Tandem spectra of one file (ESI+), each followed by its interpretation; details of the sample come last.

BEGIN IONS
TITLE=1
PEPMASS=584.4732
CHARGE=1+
55.0545 100 C4H7+
57.0702 274 C4H9+
67.0543 34
69.0699 68 C5H9+
71.0857 146 C5H11+
73.0284 102 C3H5O2+
81.0697 92 C6H9+
83.0854 67 C6H11+
85.1011 77 C6H13+
87.0441 145 C4H7O2+
89.0597 999 C4H9O2+
95.0856 90 C7H11+
98.9843 182
133.0859 536 C6H13O3+
155.0103 151
177.1120 172 C8H17O4+
188.1031 82
283.1746 33
311.2943 637 C20H39O2+
312.2983 128
342.3083 76
371.2284 232 C16H35O9+
END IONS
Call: Likely formula C30H62O9 ([M+NH4]+, ion C30H66NO9+). Estimated probability 0.96. Observed at 3.2 min.
Ranked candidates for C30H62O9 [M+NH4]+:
45% CCCCCCCCCCCCCCOCCOCCOCCOCCOCCOCCOCCOCCO
55% not listed

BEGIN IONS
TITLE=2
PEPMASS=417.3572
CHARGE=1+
55.0545 573 C4H7+
57.0338 960 C3H5O+
57.0702 405 C4H9+
59.0493 279 C3H7O+
67.0543 305 C5H7+
69.0700 856 C5H9+
71.0855 277 C5H11+
75.0442 999 C3H7O2+
81.0699 426 C6H9+
83.0856 575 C6H11+
87.0440 194 C4H7O2+
95.0854 309 C7H11+
97.1013 679 C7H13+
109.1011 271 C8H13+
111.1169 243 C8H15+
119.0856 260 C9H11+
120.0889 192
131.0703 266 C6H11O3+
149.0809 255 C6H13O4+
155.0105 223
167.0918 349 C6H15O5+
184.0739 328
END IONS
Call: C24H49O5+ fits the precursor and fragments; [M+H]+ of C24H48O5. Structure not assigned. Observed at 3.2 min.

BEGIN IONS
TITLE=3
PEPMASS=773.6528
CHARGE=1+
60.0810 58 C3H10N+
71.0729 39
86.0964 310 C5H12N+
98.9841 45 H4O4P+
124.9998 229 C2H6O4P+
184.0733 999 C5H15NO4P+
END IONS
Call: Level 3: SM 39:1;O2 | C44H89N2O6P | [M+H]+. Observed at 3.2 min.

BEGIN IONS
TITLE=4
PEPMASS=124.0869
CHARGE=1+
56.0497 8 C3H6N+ (loss of C3H4N2)
80.0495 37 C5H6N+ (loss of CH4N2)
81.0447 17 C4H5N2+ (loss of C2H5N)
81.0528 17
83.0603 107 C4H7N2+ (loss of C2H3N)
96.0443 75
97.0759 8 C5H9N2+ (loss of HCN)
107.0600 43 C6H7N2+ (loss of NH3)
124.0868 999 C6H10N3+ precursor
END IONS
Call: The ion is C6H10N3+. Estimated probability 1.00. Observed at 3.3 min.

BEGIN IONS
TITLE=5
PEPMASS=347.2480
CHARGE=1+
81.0699 35
95.0854 57 C7H11+
132.0808 115 C9H10N+
174.1277 999 C12H16N+
315.2321 53
347.2492 173 C24H31N2+ precursor
END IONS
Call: The ion is C24H31N2+. Another ion of the same compound would help confirm this. Estimated probability 0.95. Observed at 3.3 min.

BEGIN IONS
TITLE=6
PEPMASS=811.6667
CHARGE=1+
60.0809 66 C3H10N+
71.0729 45
86.0963 352 C5H12N+
98.9840 47 H4O4P+
124.9996 254 C2H6O4P+
184.0731 999 C5H15NO4P+
185.0766 31
END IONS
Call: Level 3: SM 42:3;O2 | C47H91N2O6P | [M+H]+. Observed at 3.3 min.

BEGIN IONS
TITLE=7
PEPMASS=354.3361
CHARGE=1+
55.0546 679 C4H7+
57.0702 539 C4H9+
67.0544 477 C5H7+
69.0700 999 C5H9+
71.0856 404 C5H11+
79.0542 134 C6H7+
81.0699 799 C6H9+
83.0855 855 C6H11+
93.0697 184 C7H9+
95.0855 740 C7H11+
97.1012 792 C7H13+
109.1012 327 C8H13+
111.1168 368 C8H15+
121.1008 154 C9H13+
123.1168 159 C9H15+
125.1328 133 C9H17+
135.1171 152 C10H15+
301.2886 149
319.2994 387 C22H39O+ (loss of H2O + NH3)
336.3263 202
337.3085 154
354.3369 626 C22H44NO2+ precursor
END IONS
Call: Level 3: related to FA 22:1 amide, with +O (+15.9949 Da). Ion C22H44NO2+, neutral C22H43NO2. Probably an extra oxygen (hydroxylated or oxidized form); the site is not known. The scaffold is a hypothesis. Observed at 3.3 min.

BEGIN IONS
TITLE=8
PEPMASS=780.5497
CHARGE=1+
55.0545 107 C4H7+
57.0702 210 C4H9+
67.0543 360 C5H7+
69.0699 115 C5H9+
71.0730 187
71.0855 131 C5H11+
79.0542 99 C6H7+
81.0699 353 C6H9+
83.0855 84 C6H11+
85.1012 86 C6H13+
86.0964 862 C5H12N+
91.0541 78 C7H7+
93.0698 97 C7H9+
95.0855 297 C7H11+
109.1011 98 C8H13+
146.9816 999 C2H5NaO4P+
184.0733 132
389.3047 62 C25H41O3+
575.5020 72
597.4847 430
721.4760 164 C39H71NaO8P+ (loss of C3H9N)
780.5496 128 C42H80NNaO8P+ precursor
END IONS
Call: Likely formula C42H80NO8P ([M+Na]+, ion C42H80NNaO8P+). Likely class: Glycerophospholipids. Estimated probability 0.90. Observed at 3.3 min.

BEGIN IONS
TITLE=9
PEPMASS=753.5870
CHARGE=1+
55.0546 142 C4H7+
56.0498 81 C3H6N+
57.0702 89 C4H9+
67.0543 224 C5H7+
69.0699 128 C5H9+
71.0730 160
79.0542 184 C6H7+
81.0699 200 C6H9+
86.0964 999 C5H12N+
91.0543 172 C7H7+
93.0699 135 C7H9+
95.0855 160 C7H11+
105.0696 78 C8H9+
146.9816 523 C2H5NaO4P+
361.2738 161
362.2766 186
389.3051 87
390.3083 81
392.2922 89
570.5214 499 C36H69NNaO2+
694.5121 496
753.5883 187 C41H83N2NaO6P+ precursor
END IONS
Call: The ion is C41H83N2NaO6P+. Estimated probability 0.99. Observed at 3.3 min.

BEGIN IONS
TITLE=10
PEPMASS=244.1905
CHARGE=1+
55.0546 964 C4H7+
57.0702 259 C4H9+
67.0544 380 C5H7+
69.0700 761 C5H9+
79.0542 185 C6H7+
81.0699 867 C6H9+
83.0855 958 C6H11+
93.0698 328 C7H9+
95.0855 552 C7H11+
97.0648 215 C6H9O+
97.1012 717 C7H13+
107.0855 386 C8H11+
111.0804 218 C7H11O+
121.1011 504 C9H13+
133.1010 139
163.1480 999 C12H19+ (loss of CH7NO3)
181.1587 971 C12H21O+ (loss of CH5NO2)
198.1852 142 C12H24NO+ (loss of CH2O2)
209.1534 214 C13H21O2+ (loss of H2O + NH3)
226.1801 506 C13H24NO2+ (loss of H2O)
227.1641 428 C13H23O3+ (loss of NH3)
244.1914 336 C13H26NO3+ precursor
END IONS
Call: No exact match. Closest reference: Brassylic acid, O=C(O)CCCCCCCCCCCC(=O)O ([M+H]+ 245.1747), shifted by -0.9840 (+HN -O). That gives C13H25NO3 ([M+H]+). Suggests O replaced by NH (such as acid to amide). The link is tentative. Observed at 3.3 min.

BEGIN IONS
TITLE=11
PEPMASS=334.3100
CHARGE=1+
55.0545 161 C4H7+
67.0543 823 C5H7+
69.0699 181 C5H9+
79.0542 190 C6H7+
81.0699 999 C6H9+
83.0855 140 C6H11+
93.0699 234 C7H9+
95.0855 954 C7H11+
97.1012 120 C7H13+
105.0698 79 C8H9+
107.0855 167 C8H11+
109.1011 518 C8H13+
119.0856 95 C9H11+
121.1011 162 C9H13+
123.1167 221 C9H15+
133.1012 79 C10H13+
135.1167 182 C10H15+
137.1325 97 C10H17+
149.1323 91 C11H17+
151.1479 77 C11H19+
317.2837 542 C22H37O+ (loss of NH3)
334.3105 550 C22H40NO+ precursor
END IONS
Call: The ion is C22H40NO+. Estimated probability 1.00. Observed at 3.3 min.

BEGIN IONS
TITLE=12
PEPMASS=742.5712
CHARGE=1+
57.0701 89 C4H9+
60.0810 65 C3H10N+
71.0730 69
71.0856 53 C5H11+
85.1011 38
86.0963 469 C5H12N+
98.9842 34
124.9997 218
146.9816 108 C2H5NaO4P+
184.0732 999
683.4944 44
END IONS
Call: The ion is C40H82NNaO7P+. Another ion of the same compound would help confirm this. Estimated probability 0.97. Observed at 3.3 min.

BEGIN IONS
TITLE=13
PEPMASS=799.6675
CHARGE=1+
60.0810 64 C3H10N+
71.0730 40
86.0964 304 C5H12N+
98.9841 43 H4O4P+
124.9998 229 C2H6O4P+
184.0733 999 C5H15NO4P+
END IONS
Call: SM 41:2;O2, C46H91N2O6P, [M+H]+; sphingomyelin by its class-specific fragments. Observed at 3.3 min.

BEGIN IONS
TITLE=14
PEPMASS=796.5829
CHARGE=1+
57.0702 36
60.0811 59 C3H10N+
67.0543 41 C5H7+
71.0730 45
81.0699 36
86.0964 349 C5H12N+
91.0542 52 C7H7+
95.0855 38
98.9840 44 H4O4P+
124.9999 244 C2H6O4P+
184.0734 999 C5H15NO4P+
185.0772 49
655.5652 106 C43H75O4+
END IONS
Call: The ion is C45H83NO8P+. Estimated probability 0.94. Observed at 3.3 min.

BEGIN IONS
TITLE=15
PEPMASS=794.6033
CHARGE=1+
60.0810 67 C3H10N+
71.0730 42
86.0964 328 C5H12N+
98.9841 43 H4O4P+
124.9998 232 C2H6O4P+
184.0733 999 C5H15NO4P+
END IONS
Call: ether phosphatidylcholine; PC O-38:5; C46H84NO7P; [M+H]+. Observed at 3.4 min.

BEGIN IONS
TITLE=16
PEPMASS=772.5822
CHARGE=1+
60.0810 55 C3H10N+
71.0730 39
86.0964 296 C5H12N+
98.9841 36
124.9998 210 C2H6O4P+
184.0733 999 C5H15NO4P+
END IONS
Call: The ion is C43H83NO8P+. Estimated probability 0.99. Observed at 3.4 min.

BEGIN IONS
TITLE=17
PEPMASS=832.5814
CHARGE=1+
60.0811 47 C3H10N+
67.0544 145 C5H7+
69.0700 56 C5H9+
71.0730 198
71.0856 75 C5H11+
79.0543 117 C6H7+
81.0699 128 C6H9+
85.1012 44 C6H13+
86.0964 999 C5H12N+
91.0542 188 C7H7+
93.0699 83 C7H9+
95.0855 139 C7H11+
98.9842 46
105.0699 91 C8H9+
119.0856 53 C9H11+
124.9998 208
146.9817 751 C2H5NaO4P+
184.0734 787
185.0773 93
649.5157 520
773.5079 168 C43H75NaO8P+ (loss of C3H9N)
832.5811 111 C46H84NNaO8P+ precursor
END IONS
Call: Tentative composition C46H84NNaO8P+. Likely class: Glycerophospholipids. Estimated probability 0.57. Observed at 3.4 min.

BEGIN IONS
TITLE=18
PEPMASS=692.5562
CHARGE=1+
60.0810 65 C3H10N+
71.0730 39
86.0964 280 C5H12N+
98.9840 36
124.9998 206 C2H6O4P+
184.0733 999 C5H15NO4P+
END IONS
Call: ether phosphatidylcholine; PC O-30:0; C38H78NO7P; [M+H]+. Observed at 3.4 min.

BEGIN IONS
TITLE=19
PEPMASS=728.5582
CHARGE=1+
55.0545 369 C4H7+
57.0338 121 C3H5O+
57.0701 138 C4H9+
67.0544 482 C5H7+
69.0700 372 C5H9+
71.0856 99 C5H11+
79.0544 224 C6H7+
81.0698 464 C6H9+
83.0855 169 C6H11+
91.0542 110 C7H7+
93.0699 177 C7H9+
95.0856 282 C7H11+
97.1014 139 C7H13+
107.0857 148 C8H11+
109.1012 172 C8H13+
121.1013 125 C9H13+
184.0729 93 C5H15NO4P+
337.2736 999 C21H37O3+
339.2892 581 C21H39O3+
365.3051 150 C23H41O3+
390.2781 198 C27H36NO+
392.2927 274 C20H43NO4P+
END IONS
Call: The ion is C41H79NO7P+. Estimated probability 1.00. Observed at 3.5 min.

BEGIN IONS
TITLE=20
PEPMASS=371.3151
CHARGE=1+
55.0545 309 C4H7+
57.0702 319 C4H9+
59.0493 36
71.0856 317 C5H11+
82.0650 62
83.0491 170 C5H7O+
86.0963 161
101.0597 895 C5H9O2+
111.0440 893 C6H7O2+
124.9997 76
129.0546 999 C6H9O3+
147.0652 575 C6H11O4+
184.0733 378
264.2685 202
END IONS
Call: Di(2-ethylhexyl) adipate, C22H42O4, [M+H]+, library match (level 2). SMILES CCCCC(CC)COC(=O)CCCCC(=O)OCC(CC)CCCC. Observed at 3.6 min.

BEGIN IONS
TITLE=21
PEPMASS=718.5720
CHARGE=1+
60.0810 60 C3H10N+
86.0964 305 C5H12N+
98.9842 38
104.1070 34
124.9998 217 C2H6O4P+
184.0734 999 C5H15NO4P+
END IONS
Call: Level 3: PC O-32:1 | C40H80NO7P | [M+H]+. Observed at 3.6 min.

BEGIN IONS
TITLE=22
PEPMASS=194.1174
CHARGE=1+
58.0654 226 C3H8N+
70.0651 46 C4H8N+
83.0603 44
107.0491 176 C7H7O+ (loss of C4H9NO)
110.0714 68
111.0919 71
112.0873 102
118.0653 67 C8H8N+ (loss of C3H8O2)
131.0729 75
134.0969 49 C9H12N+ (loss of C2H4O2)
135.0441 957 C8H7O2+ (loss of C3H9N)
136.0870 72
146.0965 167 C10H12N+ (loss of CH4O2)
151.0977 83
153.1134 121
158.0968 134 C11H12N+ (loss of 2 H2O)
172.1122 54
173.1200 68
174.1278 128
177.1136 57
194.1178 999 C11H16NO2+ precursor
END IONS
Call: Likely formula C11H15NO2 ([M+H]+, ion C11H16NO2+). Estimated probability 0.90. Observed at 3.6 min.

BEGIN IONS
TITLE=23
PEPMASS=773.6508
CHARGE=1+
60.0810 57 C3H10N+
71.0730 43
86.0964 309 C5H12N+
98.9841 39
124.9998 245 C2H6O4P+
184.0732 999 C5H15NO4P+
185.0770 57
END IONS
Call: [M+H]+ of SM 39:1;O2, C44H89N2O6P (rule-based lipid annotation). Observed at 3.6 min.

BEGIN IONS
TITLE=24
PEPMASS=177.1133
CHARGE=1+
54.0342 78 C3H4N+
68.0499 111 C4H6N+
81.0448 61 C4H5N2+ (loss of C5H8N2)
93.0700 71 C7H9+ (loss of C2H4N4)
95.0603 342 C5H7N2+ (loss of C4H6N2)
97.0760 56 C5H9N2+ (loss of C4H4N2)
107.0609 54 C6H7N2+ (loss of C3H6N2)
107.0856 49
108.0555 59 C5H6N3+ (loss of C4H7N)
109.0761 139 C6H9N2+ (loss of C3H4N2)
121.1012 53
122.0717 238 C6H8N3+ (loss of C3H5N)
134.0713 156 C7H8N3+ (loss of C2H5N)
135.0665 162 C6H7N4+ (loss of C3H6)
135.0920 69 C8H11N2+ (loss of CH2N2)
136.0488 133
136.0871 456 C7H10N3+ (loss of C2H3N)
137.0950 190 C7H11N3+•
149.0237 73
150.1024 141 C8H12N3+ (loss of HCN)
160.0867 65 C9H10N3+ (loss of NH3)
177.1139 999 C9H13N4+ precursor
END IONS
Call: The ion is C9H13N4+. Estimated probability 1.00. Observed at 3.6 min.

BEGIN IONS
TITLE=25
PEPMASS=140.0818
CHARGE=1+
56.0498 95 C3H6N+ (loss of C3H4N2O)
57.0450 103 C2H5N2+ (loss of C4H5NO)
57.9350 120
58.0290 185 C2H4NO+ (loss of C4H6N2)
68.0495 32
70.0650 43 C4H8N+ (loss of C2H2N2O)
71.0604 50 C3H7N2+ (loss of C3H3NO)
72.0806 40
74.0963 51
81.0446 31
95.0602 47 C5H7N2+ (loss of CH3NO)
97.0760 40 C5H9N2+ (loss of HNCO)
98.0712 999 C4H8N3+ (loss of C2H2O)
98.0964 61
98.9612 62
99.0552 265 C4H7N2O+ (loss of C2H3N)
99.0916 61
112.0868 37
116.9718 297
122.0712 578 C6H8N3+ (loss of H2O)
140.0817 646 C6H10N3O+ precursor
END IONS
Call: Likely formula C6H9N3O ([M+H]+, ion C6H10N3O+). Estimated probability 0.85. Observed at 3.6 min.

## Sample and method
Organism: Mus musculus
Acquired on: Q Exactive
Preparation in this study: Aqueous and organic tissue extracts mixed; Q Exactive, positive mode, data-dependent MS2.
Material: oesophagus tissue
Method: Q Exactive, positive mode, ddMS2
Extract: aqueous and organic extracts mixed
Dataset: Mice GIMap Oesophagus Positive
MassIVE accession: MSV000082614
